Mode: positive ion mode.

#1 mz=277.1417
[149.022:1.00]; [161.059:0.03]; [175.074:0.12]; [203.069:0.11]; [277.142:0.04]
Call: Ion C16H21O4+, likely [M+H]+ of C16H20O4; structure open. Estimated probability 0.70. RT = 542 s.
Annotated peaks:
- 149.022: C8H5O3+
- 175.074: C11H11O2+
- 203.069: C12H11O3+
- 277.142: C16H21O4+ (precursor)

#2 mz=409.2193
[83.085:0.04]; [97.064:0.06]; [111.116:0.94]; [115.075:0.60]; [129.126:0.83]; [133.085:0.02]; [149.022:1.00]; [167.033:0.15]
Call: Ion C22H33O7+, likely [M+H]+ of C22H32O7; structure open. Estimated probability 0.97. RT = 552 s.
Annotated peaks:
- 97.064: C6H9O+
- 111.116: C8H15+
- 115.075: C6H11O2+
- 129.126: C8H17O+
- 149.022: C8H5O3+
- 167.033: C8H7O4+

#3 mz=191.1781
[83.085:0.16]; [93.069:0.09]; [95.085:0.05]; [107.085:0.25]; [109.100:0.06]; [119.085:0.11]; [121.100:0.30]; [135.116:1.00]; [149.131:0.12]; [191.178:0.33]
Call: The ion is C14H23+. Estimated probability 1.00. RT = 548 s.
Annotated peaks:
- 83.085: C6H11+
- 93.069: C7H9+
- 95.085: C7H11+
- 107.085: C8H11+
- 109.100: C8H13+
- 119.085: C9H11+
- 121.100: C9H13+
- 135.116: C10H15+
- 149.131: C11H17+
- 191.178: C14H23+ (precursor)

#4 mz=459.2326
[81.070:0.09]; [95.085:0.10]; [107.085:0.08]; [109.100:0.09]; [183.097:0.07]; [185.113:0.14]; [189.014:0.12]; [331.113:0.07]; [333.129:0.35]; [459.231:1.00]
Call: Ion C24H36NaO7+, likely [M+Na]+ of C24H36O7; structure open. Estimated probability 0.95. RT = 542 s.
Annotated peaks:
- 81.070: C6H9+
- 95.085: C7H11+
- 107.085: C8H11+
- 109.100: C8H13+
- 183.097: C8H16NaO3+
- 185.113: C8H18NaO3+
- 189.014: C8H6NaO4+
- 331.113: C16H20NaO6+
- 333.129: C16H22NaO6+
- 459.231: C24H36NaO7+ (precursor)

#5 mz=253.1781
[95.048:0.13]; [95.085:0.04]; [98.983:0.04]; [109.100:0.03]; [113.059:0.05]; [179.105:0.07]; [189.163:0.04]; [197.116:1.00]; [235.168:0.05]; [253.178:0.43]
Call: Ion C15H25O3+, likely [M+H]+ of C15H24O3; structure open. Estimated probability 0.97. RT = 555 s.
Annotated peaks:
- 95.048: C6H7O+
- 113.059: C6H9O2+
- 179.105: C11H15O2+
- 189.163: C14H21+
- 197.116: C11H17O3+
- 235.168: C15H23O2+
- 253.178: C15H25O3+ (precursor)

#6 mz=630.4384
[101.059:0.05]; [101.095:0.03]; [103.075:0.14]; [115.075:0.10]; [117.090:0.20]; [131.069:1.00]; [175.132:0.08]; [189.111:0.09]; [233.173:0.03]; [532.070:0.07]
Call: Ion C30H64NO12+, likely [M+NH4]+ of C30H60O12; structure open. Estimated probability 0.94. RT = 541 s.
Ranked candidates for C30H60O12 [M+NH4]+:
- CC(O)COC(C)COC(C)COC(C)COC(C)COC(C)COC(C)COC(C)COC(C)COC(C)C(=O)O (in silico) (0.09)
- CC(O)COC(C)COC(C)COC(C)COC(C)COC(C)COC(C)COC(C)COC(C)COCCC(=O)O (0.06)
- something else (0.85)
Annotated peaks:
- 101.059: C5H9O2+
- 103.075: C5H11O2+
- 115.075: C6H11O2+
- 117.090: C6H13O2+
- 131.069: C6H11O3+
- 175.132: C9H19O3+
- 189.111: C9H17O4+

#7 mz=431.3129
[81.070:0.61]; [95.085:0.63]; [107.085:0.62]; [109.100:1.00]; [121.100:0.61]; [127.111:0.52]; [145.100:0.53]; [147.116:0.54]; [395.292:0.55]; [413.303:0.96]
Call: The ion is C27H43O4+. Estimated probability 1.00. RT = 545 s.
Annotated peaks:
- 81.070: C6H9+
- 95.085: C7H11+
- 107.085: C8H11+
- 109.100: C8H13+
- 121.100: C9H13+
- 127.111: C8H15O+
- 145.100: C11H13+
- 147.116: C11H15+
- 395.292: C27H39O2+
- 413.303: C27H41O3+

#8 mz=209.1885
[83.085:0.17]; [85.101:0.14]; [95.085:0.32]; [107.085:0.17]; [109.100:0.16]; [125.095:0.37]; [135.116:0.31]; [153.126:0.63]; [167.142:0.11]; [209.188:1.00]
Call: The ion is C14H25O+. Estimated probability 1.00. RT = 547 s.
Annotated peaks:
- 83.085: C6H11+
- 85.101: C6H13+
- 95.085: C7H11+
- 107.085: C8H11+
- 109.100: C8H13+
- 125.095: C8H13O+
- 135.116: C10H15+
- 153.126: C10H17O+
- 167.142: C11H19O+
- 209.188: C14H25O+ (precursor)

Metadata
Source given for the study: environmental samples
Acquired on: Q Exactive
Setting: BEAST 2018 mesocosm experiment
Bloom: 2
Material: sea spray aerosol
Time: time point A
Dataset: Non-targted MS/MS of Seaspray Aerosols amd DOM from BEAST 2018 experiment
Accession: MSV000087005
